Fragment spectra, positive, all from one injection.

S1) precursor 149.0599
Large [above 20% of base peak]: 56.050; 79.055 [C6H7+ (C3H2O2 lost)]; 84.045; 102.055; 103.054 [C8H7+ (CH2O2 lost)]; 104.053; 107.049 [C7H7O+ (C2H2O lost)]; 133.032
Small [below 20%]: 61.011; 93.070 [C7H9+ (C2O2 lost)]
Call: Ion formula C9H9O2+; adduct and structure open. Confidence 1.00. tR 0.5 min.

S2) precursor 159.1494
Large [above 20% of base peak]: 70.065 [C4H8N+ (C4H11NO lost)]; 72.081 [C4H10N+ (C4H9NO lost)]; 86.060 [C4H8NO+ (C4H11N lost)]; 86.097 [C5H12N+ (C3H7NO lost)]; 98.060; 113.071; 114.128 [C7H16N+ (CH3NO lost)]; 142.087; 142.123 [C8H16NO+ (NH3 lost)]; 159.149 [precursor]
Call: C8H19N2O+; most likely C8H18N2O as [M+H]+. No structure assigned. Confidence 0.79. tR 0.4 min.
Structure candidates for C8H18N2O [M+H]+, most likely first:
- C3:0 Cadaverine, CCC(=O)NCCCCCN 22%
- not listed 78%

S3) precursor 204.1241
Large [above 20% of base peak]: 86.097 [C5H12N+]; 158.118 [C8H16NO2+ (CH2O2 lost)]
Small [below 20%]: 60.045 [C2H6NO+]; 72.081 [C4H10N+]; 84.045 [C4H6NO+]; 84.081 [C5H10N+]; 87.100; 126.055 [C6H8NO2+ (C3H10O2 lost)]; 138.056 [C7H8NO2+ (C2H10O2 lost)]; 140.071 [C7H10NO2+ (C2H8O2 lost)]
Call: Ion formula C9H18NO4+; adduct and structure open. Likely class: Carboxylic acids and derivatives. Confidence 1.00. tR 0.5 min.

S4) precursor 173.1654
Large [above 20% of base peak]: 86.097 [C5H12N+ (C4H9NO lost)]; 156.139 [C9H18NO+ (NH3 lost)]; 173.165 [precursor]
Small [below 20%]: 60.056; 70.065 [C4H8N+]; 71.049 [C4H7O+]; 87.100; 100.076 [C5H10NO+ (C4H11N lost)]; 116.071; 132.102
Call: C9H21N2O+; most likely C9H20N2O as [M+H]+. No structure assigned. Likely class: Carboximidic acids and derivatives. Confidence 0.98. tR 0.5 min.

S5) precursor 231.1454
Large [above 20% of base peak]: 114.067 [C4H8N3O+]
Small [below 20%]: 72.081 [C4H10N+]; 84.081 [C5H10N+]; 86.097 [C5H12N+]; 115.070; 118.087 [C5H12NO2+]; 126.092 [C7H12NO+]; 134.082 [C5H12NO3+ (C4H7N3 lost)]; 189.124 [C8H17N2O3+ (CH2N2 lost)]; 231.145 [precursor]
Call: C9H19N4O3+; most likely C9H18N4O3 as [M+H]+. No structure assigned. Likely class: Carboxylic acids and derivatives. Confidence 0.97. tR 0.5 min.
Structure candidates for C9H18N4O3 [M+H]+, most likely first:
- CC(C)C(NC(=O)CN(C)C(=N)N)C(=O)O 30%
- CC(NC(=N)N)C(=O)NC(C(=O)O)C(C)C (in silico) 7%
- not listed 63%

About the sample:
Organism: Mus musculus
Instrument: Q-Exactive
Study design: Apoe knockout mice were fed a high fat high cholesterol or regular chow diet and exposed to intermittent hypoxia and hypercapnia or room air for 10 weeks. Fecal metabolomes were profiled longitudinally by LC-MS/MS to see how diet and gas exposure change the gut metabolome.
Material: feces
Genotype: Apoe knockout
Dataset: ApoEKO IHC mousegut
MassIVE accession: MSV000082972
